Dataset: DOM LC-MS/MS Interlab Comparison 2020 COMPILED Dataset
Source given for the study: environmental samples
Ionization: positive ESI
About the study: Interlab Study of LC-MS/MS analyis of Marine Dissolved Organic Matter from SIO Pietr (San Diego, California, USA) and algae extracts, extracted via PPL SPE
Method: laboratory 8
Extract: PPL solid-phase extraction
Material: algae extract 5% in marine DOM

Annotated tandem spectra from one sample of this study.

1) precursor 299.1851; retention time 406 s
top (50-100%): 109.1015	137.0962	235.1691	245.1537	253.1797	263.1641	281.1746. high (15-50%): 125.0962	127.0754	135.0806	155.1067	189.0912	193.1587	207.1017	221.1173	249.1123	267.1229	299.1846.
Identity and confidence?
The ion is C16H27O5+. Confidence 0.99.
Peak assignments: 299.1846 C16H27O5+ (precursor) | 281.1746 C16H25O4+ (loss of H2O) | 263.1641 C16H23O3+ (loss of 2 H2O) | 253.1797 C15H25O3+ (loss of CH2O2) | 245.1537 C16H21O2+ (loss of 3 H2O) | 235.1691 C15H23O2+ (loss of CH2O2 + H2O) | 221.1173 C13H17O3+ (loss of C3H10O2) | 193.1587 C13H21O+ | 155.1067 C9H15O2+ | 137.0962 C9H13O+ | 135.0806 C9H11O+ | 127.0754 C7H11O2+ | 125.0962 C8H13O+ | 109.1015 C8H13+

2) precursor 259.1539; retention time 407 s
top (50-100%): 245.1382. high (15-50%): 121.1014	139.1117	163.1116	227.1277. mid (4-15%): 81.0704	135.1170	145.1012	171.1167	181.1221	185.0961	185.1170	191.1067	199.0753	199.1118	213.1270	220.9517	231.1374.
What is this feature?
Likely formula C13H22O5 ([M+H]+, ion C13H23O5+). Confidence 0.92.
Peak assignments: 245.1382 C12H21O5+ (loss of CH2) | 227.1277 C12H19O4+ (loss of CH4O) | 191.1067 C12H15O2+ (loss of CH8O3) | 185.1170 C10H17O3+ (loss of C3H6O2) | 181.1221 C11H17O2+ (loss of C2H6O3) | 163.1116 C11H15O+ (loss of C2H8O4) | 145.1012 C11H13+ | 139.1117 C9H15O+ | 135.1170 C10H15+ | 121.1014 C9H13+ | 81.0704 C6H9+

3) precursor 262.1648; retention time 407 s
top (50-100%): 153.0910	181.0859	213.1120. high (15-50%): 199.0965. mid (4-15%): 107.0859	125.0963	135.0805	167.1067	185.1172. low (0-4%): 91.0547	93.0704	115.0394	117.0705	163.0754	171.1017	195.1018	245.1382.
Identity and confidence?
The ion is C12H24NO5+. Confidence 1.00.
Peak assignments: 213.1120 C11H17O4+ (loss of CH7NO) | 199.0965 C10H15O4+ (loss of C2H9NO) | 185.1172 C10H17O3+ (loss of C2H7NO2) | 181.0859 C10H13O3+ (loss of C2H11NO2) | 167.1067 C10H15O2+ (loss of C2H9NO3) | 153.0910 C9H13O2+ | 135.0805 C9H11O+ | 125.0963 C8H13O+ | 107.0859 C8H11+

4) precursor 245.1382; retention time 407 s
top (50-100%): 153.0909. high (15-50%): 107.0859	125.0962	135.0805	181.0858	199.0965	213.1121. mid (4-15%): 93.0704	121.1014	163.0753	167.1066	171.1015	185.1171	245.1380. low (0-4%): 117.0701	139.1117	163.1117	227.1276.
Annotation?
The ion is C12H21O5+. Confidence 1.00.
Peak assignments: 245.1380 C12H21O5+ (precursor) | 213.1121 C11H17O4+ (loss of CH4O) | 199.0965 C10H15O4+ (loss of C2H6O) | 185.1171 C10H17O3+ (loss of C2H4O2) | 181.0858 C10H13O3+ (loss of C2H8O2) | 171.1015 C9H15O3+ (loss of C3H6O2) | 167.1066 C10H15O2+ (loss of C2H6O3) | 163.0753 C10H11O2+ (loss of C2H10O3) | 153.0909 C9H13O2+ (loss of C3H8O3) | 135.0805 C9H11O+ | 125.0962 C8H13O+ | 121.1014 C9H13+ | 107.0859 C8H11+ | 93.0704 C7H9+

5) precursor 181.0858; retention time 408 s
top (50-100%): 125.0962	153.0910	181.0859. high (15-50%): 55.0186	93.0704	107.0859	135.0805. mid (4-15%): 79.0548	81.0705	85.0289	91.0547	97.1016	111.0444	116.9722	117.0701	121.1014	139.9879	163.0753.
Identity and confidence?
The ion is C10H13O3+. Confidence 1.00. Co-elutes with 3, which gives this ion as a fragment: possibly formed in the source.
Peak assignments: 181.0859 C10H13O3+ (precursor) | 163.0753 C10H11O2+ (loss of H2O) | 153.0910 C9H13O2+ (loss of CO) | 135.0805 C9H11O+ (loss of CH2O2) | 125.0962 C8H13O+ (loss of C2O2) | 117.0701 C9H9+ (loss of CH2O2 + H2O) | 111.0444 C6H7O2+ (loss of C4H6O) | 107.0859 C8H11+ (loss of C2H2O3) | 97.1016 C7H13+ (loss of C3O3) | 93.0704 C7H9+ (loss of C3H4O3) | 91.0547 C7H7+ (loss of C3H6O3) | 85.0289 C4H5O2+ (loss of C6H8O) | 81.0705 C6H9+ | 79.0548 C6H7+ | 55.0186 C3H3O+

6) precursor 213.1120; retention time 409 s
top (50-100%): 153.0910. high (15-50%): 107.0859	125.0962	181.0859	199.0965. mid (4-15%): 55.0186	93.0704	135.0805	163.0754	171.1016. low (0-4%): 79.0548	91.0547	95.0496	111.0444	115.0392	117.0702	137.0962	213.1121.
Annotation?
The ion is C11H17O4+. May be an in-source fragment. Confidence 1.00.
Peak assignments: 213.1121 C11H17O4+ (precursor) | 199.0965 C10H15O4+ (loss of CH2) | 181.0859 C10H13O3+ (loss of CH4O) | 171.1016 C9H15O3+ (loss of C2H2O) | 163.0754 C10H11O2+ (loss of CH6O2) | 153.0910 C9H13O2+ (loss of C2H4O2) | 135.0805 C9H11O+ (loss of C2H6O3) | 125.0962 C8H13O+ (loss of C3H4O3) | 107.0859 C8H11+ | 93.0704 C7H9+ | 55.0186 C3H3O+

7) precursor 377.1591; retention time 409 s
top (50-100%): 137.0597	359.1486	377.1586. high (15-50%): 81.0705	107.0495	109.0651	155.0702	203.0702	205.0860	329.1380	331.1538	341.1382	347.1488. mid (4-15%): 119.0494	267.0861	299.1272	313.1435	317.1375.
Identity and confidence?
The ion is C20H25O7+. Confidence 1.00.
Peak assignments: 377.1586 C20H25O7+ (precursor) | 359.1486 C20H23O6+ (loss of H2O) | 347.1488 C19H23O6+ (loss of CH2O) | 341.1382 C20H21O5+ (loss of 2 H2O) | 331.1538 C19H23O5+ (loss of CH2O2) | 329.1380 C19H21O5+ (loss of CH4O2) | 313.1435 C19H21O4+ (loss of CH2O2 + H2O) | 267.0861 C13H15O6+ | 205.0860 C12H13O3+ | 203.0702 C12H11O3+ | 155.0702 C8H11O3+ | 137.0597 C8H9O2+ | 119.0494 C8H7O+ | 109.0651 C7H9O+ | 107.0495 C7H7O+ | 81.0705 C6H9+

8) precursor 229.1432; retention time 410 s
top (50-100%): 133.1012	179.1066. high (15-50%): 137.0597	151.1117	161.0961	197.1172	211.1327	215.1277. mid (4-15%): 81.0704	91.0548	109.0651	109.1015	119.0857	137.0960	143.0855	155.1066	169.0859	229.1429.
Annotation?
Likely formula C12H20O4 ([M+H]+, ion C12H21O4+). Confidence 0.94.
Peak assignments: 229.1429 C12H21O4+ (precursor) | 215.1277 C11H19O4+ (loss of CH2) | 211.1327 C12H19O3+ (loss of H2O) | 197.1172 C11H17O3+ (loss of CH4O) | 179.1066 C11H15O2+ (loss of CH6O2) | 169.0859 C9H13O3+ (loss of C3H8O) | 161.0961 C11H13O+ (loss of CH8O3) | 155.1066 C9H15O2+ (loss of C3H6O2) | 151.1117 C10H15O+ (loss of C2H6O3) | 143.0855 C11H11+ (loss of CH10O4) | 137.0960 C9H13O+ (loss of C3H8O3) | 133.1012 C10H13+ (loss of C2H8O4) | 119.0857 C9H11+ | 109.1015 C8H13+ | 109.0651 C7H9O+ | 91.0548 C7H7+ | 81.0704 C6H9+
